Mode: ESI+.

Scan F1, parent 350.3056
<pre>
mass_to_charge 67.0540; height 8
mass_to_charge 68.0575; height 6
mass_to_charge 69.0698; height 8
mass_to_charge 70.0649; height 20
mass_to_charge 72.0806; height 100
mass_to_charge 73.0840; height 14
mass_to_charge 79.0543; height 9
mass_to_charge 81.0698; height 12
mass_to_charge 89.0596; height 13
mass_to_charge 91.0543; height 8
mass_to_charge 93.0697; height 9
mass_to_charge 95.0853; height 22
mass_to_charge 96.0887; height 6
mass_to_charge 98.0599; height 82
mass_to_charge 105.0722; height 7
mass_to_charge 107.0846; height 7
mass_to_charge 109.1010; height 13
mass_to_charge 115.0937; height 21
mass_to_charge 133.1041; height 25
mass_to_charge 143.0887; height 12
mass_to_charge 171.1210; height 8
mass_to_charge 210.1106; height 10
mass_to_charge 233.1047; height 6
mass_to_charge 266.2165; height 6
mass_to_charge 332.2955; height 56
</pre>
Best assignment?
C22H40NO2+; most likely C22H39NO2 as [M+H]+. No structure assigned. Estimated probability 0.94. Retention time: 13.0 min.
Annotated peaks: m/z 67.0540 C5H7+; m/z 69.0698 C5H9+; m/z 70.0649 C4H8N+; m/z 72.0806 C4H10N+; m/z 79.0543 C6H7+; m/z 81.0698 C6H9+; m/z 91.0543 C7H7+; m/z 93.0697 C7H9+; m/z 95.0853 C7H11+; m/z 98.0599 C5H8NO+; m/z 107.0846 C8H11+; m/z 109.1010 C8H13+; m/z 332.2955 C22H38NO+ loss of H2O

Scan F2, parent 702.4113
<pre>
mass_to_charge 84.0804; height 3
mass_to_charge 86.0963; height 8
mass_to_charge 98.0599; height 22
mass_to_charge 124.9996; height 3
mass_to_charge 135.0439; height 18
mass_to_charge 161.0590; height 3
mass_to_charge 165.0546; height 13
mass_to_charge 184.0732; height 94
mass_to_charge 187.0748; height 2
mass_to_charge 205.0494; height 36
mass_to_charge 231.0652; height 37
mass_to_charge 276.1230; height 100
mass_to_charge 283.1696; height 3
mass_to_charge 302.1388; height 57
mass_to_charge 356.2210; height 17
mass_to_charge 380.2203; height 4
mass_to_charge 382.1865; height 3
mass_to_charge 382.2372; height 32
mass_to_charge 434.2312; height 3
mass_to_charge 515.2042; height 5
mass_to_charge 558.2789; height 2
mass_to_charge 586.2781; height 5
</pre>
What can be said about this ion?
Precursor ion composition C39H61NO8P+; no structure assigned. Retention time: 13.0 min.
Annotated peaks: m/z 86.0963 C5H12N+; m/z 98.0599 C5H8NO+; m/z 135.0439 C8H7O2+; m/z 165.0546 C9H9O3+; m/z 184.0732 C5H15NO4P+; m/z 205.0494 C11H9O4+; m/z 231.0652 C13H11O4+; m/z 276.1230 C15H18NO4+; m/z 302.1388 C17H20NO4+; m/z 356.2210 C22H30NO3+; m/z 382.2372 C24H32NO3+

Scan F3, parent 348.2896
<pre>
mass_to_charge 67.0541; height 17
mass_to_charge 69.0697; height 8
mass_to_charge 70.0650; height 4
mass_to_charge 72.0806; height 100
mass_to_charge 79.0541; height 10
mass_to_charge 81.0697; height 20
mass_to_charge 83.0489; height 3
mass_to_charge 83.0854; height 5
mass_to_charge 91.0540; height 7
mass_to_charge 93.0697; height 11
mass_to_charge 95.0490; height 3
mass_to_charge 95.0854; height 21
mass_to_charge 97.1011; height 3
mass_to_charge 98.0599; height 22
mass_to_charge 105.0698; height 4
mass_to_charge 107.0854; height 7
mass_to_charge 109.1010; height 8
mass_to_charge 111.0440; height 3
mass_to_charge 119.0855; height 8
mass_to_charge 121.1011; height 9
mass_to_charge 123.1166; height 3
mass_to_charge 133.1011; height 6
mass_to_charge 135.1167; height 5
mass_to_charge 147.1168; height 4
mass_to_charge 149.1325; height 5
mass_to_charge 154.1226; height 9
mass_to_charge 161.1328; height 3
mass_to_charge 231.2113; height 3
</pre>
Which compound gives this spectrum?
The ion is C22H38NO2+. Estimated probability 1.00. Retention time: 13.1 min.
Annotated peaks: m/z 67.0541 C5H7+; m/z 69.0697 C5H9+; m/z 70.0650 C4H8N+; m/z 72.0806 C4H10N+; m/z 79.0541 C6H7+; m/z 81.0697 C6H9+; m/z 83.0854 C6H11+; m/z 91.0540 C7H7+; m/z 93.0697 C7H9+; m/z 95.0854 C7H11+; m/z 98.0599 C5H8NO+; m/z 105.0698 C8H9+; m/z 107.0854 C8H11+; m/z 109.1010 C8H13+; m/z 119.0855 C9H11+; m/z 121.1011 C9H13+; m/z 133.1011 C10H13+; m/z 135.1167 C10H15+; m/z 147.1168 C11H15+; m/z 149.1325 C11H17+ loss of C11H21NO2; m/z 154.1226 C9H16NO+ loss of C13H22O

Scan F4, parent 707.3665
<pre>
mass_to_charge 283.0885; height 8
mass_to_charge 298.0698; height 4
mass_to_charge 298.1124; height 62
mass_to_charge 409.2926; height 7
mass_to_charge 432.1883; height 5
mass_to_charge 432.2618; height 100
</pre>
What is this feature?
No confident match or formula. Retention time: 13.1 min.

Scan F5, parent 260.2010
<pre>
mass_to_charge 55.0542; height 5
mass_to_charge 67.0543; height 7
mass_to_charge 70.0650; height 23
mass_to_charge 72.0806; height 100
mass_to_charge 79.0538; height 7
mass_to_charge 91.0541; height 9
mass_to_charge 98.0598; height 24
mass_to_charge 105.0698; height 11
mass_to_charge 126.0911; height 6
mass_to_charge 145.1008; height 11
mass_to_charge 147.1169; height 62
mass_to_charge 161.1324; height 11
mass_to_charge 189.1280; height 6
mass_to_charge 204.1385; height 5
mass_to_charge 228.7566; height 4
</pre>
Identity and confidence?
The ion is C17H26NO+. Class: Pyrrolidines. Estimated probability 0.98. Retention time: 13.1 min.
Annotated peaks: m/z 55.0542 C4H7+; m/z 67.0543 C5H7+ loss of C12H19NO; m/z 70.0650 C4H8N+ loss of C13H18O; m/z 72.0806 C4H10N+ loss of C13H16O; m/z 79.0538 C6H7+ loss of C11H19NO; m/z 91.0541 C7H7+ loss of C10H19NO; m/z 98.0598 C5H8NO+ loss of C12H18; m/z 105.0698 C8H9+ loss of C9H17NO; m/z 126.0911 C7H12NO+ loss of C10H14; m/z 145.1008 C11H13+ loss of C6H13NO; m/z 147.1169 C11H15+ loss of C6H11NO; m/z 161.1324 C12H17+ loss of C5H9NO; m/z 189.1280 C13H17O+ loss of C4H9N; m/z 204.1385 C13H18NO+ loss of C4H8

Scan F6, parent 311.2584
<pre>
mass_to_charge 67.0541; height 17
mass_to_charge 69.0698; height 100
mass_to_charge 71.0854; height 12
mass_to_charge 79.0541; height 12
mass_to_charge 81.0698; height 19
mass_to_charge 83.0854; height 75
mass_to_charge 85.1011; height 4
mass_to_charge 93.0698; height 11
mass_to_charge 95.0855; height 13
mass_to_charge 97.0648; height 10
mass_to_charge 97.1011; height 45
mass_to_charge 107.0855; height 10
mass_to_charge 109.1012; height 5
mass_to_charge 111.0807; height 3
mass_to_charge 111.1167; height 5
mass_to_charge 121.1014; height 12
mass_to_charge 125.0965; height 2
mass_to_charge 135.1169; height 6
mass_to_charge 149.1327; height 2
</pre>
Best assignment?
The ion is C19H35O3+. Class: Glycerolipids. Estimated probability 1.00. Retention time: 13.1 min.
Annotated peaks: m/z 67.0541 C5H7+; m/z 69.0698 C5H9+; m/z 71.0854 C5H11+; m/z 79.0541 C6H7+; m/z 81.0698 C6H9+; m/z 83.0854 C6H11+; m/z 93.0698 C7H9+; m/z 95.0855 C7H11+; m/z 97.0648 C6H9O+; m/z 97.1011 C7H13+; m/z 107.0855 C8H11+; m/z 109.1012 C8H13+; m/z 111.1167 C8H15+; m/z 121.1014 C9H13+ loss of C10H22O3; m/z 135.1169 C10H15+ loss of C9H20O3

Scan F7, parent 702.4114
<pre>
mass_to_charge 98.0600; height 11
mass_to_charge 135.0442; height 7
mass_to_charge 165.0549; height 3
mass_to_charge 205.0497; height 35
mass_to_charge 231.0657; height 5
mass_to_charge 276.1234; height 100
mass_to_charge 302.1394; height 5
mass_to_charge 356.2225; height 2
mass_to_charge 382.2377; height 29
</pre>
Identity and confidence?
Not annotated. Retention time: 13.1 min.

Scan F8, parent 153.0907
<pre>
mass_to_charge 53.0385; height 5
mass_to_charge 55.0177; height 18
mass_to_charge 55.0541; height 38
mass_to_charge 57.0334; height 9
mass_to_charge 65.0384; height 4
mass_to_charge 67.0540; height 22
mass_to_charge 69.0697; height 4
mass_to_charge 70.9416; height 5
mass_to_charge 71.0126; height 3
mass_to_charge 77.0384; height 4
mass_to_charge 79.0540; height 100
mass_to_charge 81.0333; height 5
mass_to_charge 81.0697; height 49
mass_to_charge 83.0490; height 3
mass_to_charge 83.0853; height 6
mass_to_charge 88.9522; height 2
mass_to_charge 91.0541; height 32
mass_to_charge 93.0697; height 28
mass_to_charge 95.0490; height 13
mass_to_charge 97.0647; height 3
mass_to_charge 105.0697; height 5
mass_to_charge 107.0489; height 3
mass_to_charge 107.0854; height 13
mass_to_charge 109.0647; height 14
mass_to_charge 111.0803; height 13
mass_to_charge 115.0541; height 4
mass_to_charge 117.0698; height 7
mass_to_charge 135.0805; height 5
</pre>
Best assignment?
C9H13O2+; most likely C9H12O2 as [M+H]+. No structure assigned. Estimated probability 0.76. Retention time: 13.3 min.
Annotated peaks: m/z 53.0385 C4H5+ loss of C5H8O2; m/z 55.0177 C3H3O+ loss of C6H10O; m/z 55.0541 C4H7+ loss of C5H6O2; m/z 57.0334 C3H5O+ loss of C6H8O; m/z 67.0540 C5H7+ loss of C4H6O2; m/z 69.0697 C5H9+ loss of C4H4O2; m/z 77.0384 C6H5+ loss of C3H8O2; m/z 79.0540 C6H7+ loss of C3H6O2; m/z 81.0333 C5H5O+ loss of C4H8O; m/z 81.0697 C6H9+ loss of C3H4O2; m/z 83.0853 C6H11+ loss of C3H2O2; m/z 91.0541 C7H7+ loss of C2H6O2; m/z 93.0697 C7H9+ loss of C2H4O2; m/z 95.0490 C6H7O+ loss of C3H6O; m/z 105.0697 C8H9+ loss of CH4O2; m/z 107.0854 C8H11+ loss of CH2O2; m/z 109.0647 C7H9O+ loss of C2H4O; m/z 111.0803 C7H11O+ loss of C2H2O; m/z 117.0698 C9H9+ loss of 2 H2O; m/z 135.0805 C9H11O+ loss of H2O

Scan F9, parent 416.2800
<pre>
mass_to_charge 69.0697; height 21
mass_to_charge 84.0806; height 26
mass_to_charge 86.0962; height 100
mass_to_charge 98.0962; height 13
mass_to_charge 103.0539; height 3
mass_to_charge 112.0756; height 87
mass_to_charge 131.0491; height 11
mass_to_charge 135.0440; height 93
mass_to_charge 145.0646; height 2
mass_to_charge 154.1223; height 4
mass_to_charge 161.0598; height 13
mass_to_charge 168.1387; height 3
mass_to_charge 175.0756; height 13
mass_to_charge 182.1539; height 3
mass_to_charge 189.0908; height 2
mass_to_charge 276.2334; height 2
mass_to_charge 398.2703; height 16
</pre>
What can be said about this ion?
C25H38NO4+; most likely C25H37NO4 as [M+H]+. No structure assigned. Class: Benzodioxoles. Estimated probability 0.99. Retention time: 13.3 min.
Annotated peaks: m/z 69.0697 C5H9+; m/z 84.0806 C5H10N+; m/z 86.0962 C5H12N+; m/z 98.0962 C6H12N+; m/z 112.0756 C6H10NO+; m/z 131.0491 C9H7O+; m/z 135.0440 C8H7O2+; m/z 154.1223 C9H16NO+; m/z 161.0598 C10H9O2+; m/z 175.0756 C11H11O2+; m/z 398.2703 C25H36NO3+ loss of H2O

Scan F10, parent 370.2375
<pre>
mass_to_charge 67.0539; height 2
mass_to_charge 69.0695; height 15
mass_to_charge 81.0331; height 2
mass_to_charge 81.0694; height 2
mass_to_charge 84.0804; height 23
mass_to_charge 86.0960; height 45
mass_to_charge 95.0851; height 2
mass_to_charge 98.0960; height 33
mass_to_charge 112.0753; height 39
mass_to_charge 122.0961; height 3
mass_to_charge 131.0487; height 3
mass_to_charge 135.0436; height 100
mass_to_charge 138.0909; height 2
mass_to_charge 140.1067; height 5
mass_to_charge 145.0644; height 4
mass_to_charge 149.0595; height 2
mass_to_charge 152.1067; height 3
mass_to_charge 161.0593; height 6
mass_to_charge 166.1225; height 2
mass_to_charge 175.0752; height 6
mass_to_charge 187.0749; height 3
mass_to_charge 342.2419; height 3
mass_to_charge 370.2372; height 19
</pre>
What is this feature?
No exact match. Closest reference: Piperolein B, O=C(CCCCCCC=Cc1ccc2c(c1)OCO2)N1CCCCC1 ([M+H]+ 344.2220), shifted by +26.0157 (+C2H2). 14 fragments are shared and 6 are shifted. That gives C23H31NO3 ([M+H]+). Probably C2H2 more (two carbons and a double bond); the site is not known. The scaffold is a hypothesis. Retention time: 13.3 min.
Annotated peaks: m/z 67.0539 C5H7+; m/z 69.0695 C5H9+; m/z 84.0804 C5H10N+; m/z 86.0960 C5H12N+; m/z 95.0851 C7H11+; m/z 98.0960 C6H12N+; m/z 112.0753 C6H10NO+; m/z 131.0487 C9H7O+; m/z 135.0436 C8H7O2+; m/z 138.0909 C8H12NO+; m/z 140.1067 C8H14NO+; m/z 145.0644 C10H9O+; m/z 149.0595 C9H9O2+; m/z 161.0593 C10H9O2+; m/z 166.1225 C10H16NO+; m/z 175.0752 C11H11O2+ loss of C12H21NO; m/z 187.0749 C12H11O2+ loss of C11H21NO; m/z 370.2372 C23H32NO3+ precursor

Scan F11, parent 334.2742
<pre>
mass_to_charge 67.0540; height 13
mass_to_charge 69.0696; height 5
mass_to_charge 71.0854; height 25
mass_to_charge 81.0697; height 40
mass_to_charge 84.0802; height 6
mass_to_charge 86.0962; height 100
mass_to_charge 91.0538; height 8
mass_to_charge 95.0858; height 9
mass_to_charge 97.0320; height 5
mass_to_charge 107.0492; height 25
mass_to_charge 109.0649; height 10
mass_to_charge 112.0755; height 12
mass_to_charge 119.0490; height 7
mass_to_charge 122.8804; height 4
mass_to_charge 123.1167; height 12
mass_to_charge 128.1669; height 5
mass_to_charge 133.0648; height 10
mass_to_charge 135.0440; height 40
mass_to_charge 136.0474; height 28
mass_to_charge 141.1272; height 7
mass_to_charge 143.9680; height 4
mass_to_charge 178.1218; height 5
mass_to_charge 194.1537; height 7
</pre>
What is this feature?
The ion is C21H36NO2+. Estimated probability 0.96. Retention time: 13.4 min.
Annotated peaks: m/z 67.0540 C5H7+; m/z 69.0696 C5H9+; m/z 71.0854 C5H11+; m/z 81.0697 C6H9+; m/z 84.0802 C5H10N+; m/z 86.0962 C5H12N+; m/z 91.0538 C7H7+; m/z 95.0858 C7H11+; m/z 107.0492 C7H7O+; m/z 109.0649 C7H9O+; m/z 112.0755 C6H10NO+; m/z 119.0490 C8H7O+; m/z 123.1167 C9H15+; m/z 133.0648 C9H9O+; m/z 135.0440 C8H7O2+ loss of C13H29N; m/z 141.1272 C9H17O+ loss of C12H19NO; m/z 178.1218 C11H16NO+ loss of C10H20O; m/z 194.1537 C12H20NO+ loss of C9H16O

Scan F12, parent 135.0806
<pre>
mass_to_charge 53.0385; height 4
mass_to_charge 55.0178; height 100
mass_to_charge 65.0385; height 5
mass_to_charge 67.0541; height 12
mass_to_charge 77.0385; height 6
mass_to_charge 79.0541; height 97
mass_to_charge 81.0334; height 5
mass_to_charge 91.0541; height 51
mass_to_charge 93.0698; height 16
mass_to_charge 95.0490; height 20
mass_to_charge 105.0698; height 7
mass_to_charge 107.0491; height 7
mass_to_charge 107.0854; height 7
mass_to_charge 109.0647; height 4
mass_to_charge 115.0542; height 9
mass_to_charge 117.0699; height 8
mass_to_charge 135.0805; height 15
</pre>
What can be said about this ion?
The ion is C9H11O+. Estimated probability 0.99. Retention time: 13.5 min.
Annotated peaks: m/z 55.0178 C3H3O+ loss of C6H8; m/z 65.0385 C5H5+ loss of C4H6O; m/z 67.0541 C5H7+ loss of C4H4O; m/z 77.0385 C6H5+ loss of C3H6O; m/z 79.0541 C6H7+ loss of C3H4O; m/z 81.0334 C5H5O+ loss of C4H6; m/z 91.0541 C7H7+ loss of C2H4O; m/z 93.0698 C7H9+ loss of C2H2O; m/z 95.0490 C6H7O+ loss of C3H4; m/z 105.0698 C8H9+ loss of CH2O; m/z 107.0491 C7H7O+ loss of C2H4; m/z 107.0854 C8H11+ loss of CO; m/z 117.0699 C9H9+ loss of H2O; m/z 135.0805 C9H11O+ precursor

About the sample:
Organism or sample type: Piper
Mass spectrometer: Orbitrap ID-X
Preparation in this study: Leaf tissue extracted with ethanol/water (75:25); LC-HRMS on Orbitrap ID-X, dd-MS2 acquisition, 1 uL injection.
Method: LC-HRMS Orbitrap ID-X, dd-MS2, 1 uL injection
Extract: ethanol/water 75:25
Material: leaf
Study: Piper Plants LC-HRMS Screening
Keywords: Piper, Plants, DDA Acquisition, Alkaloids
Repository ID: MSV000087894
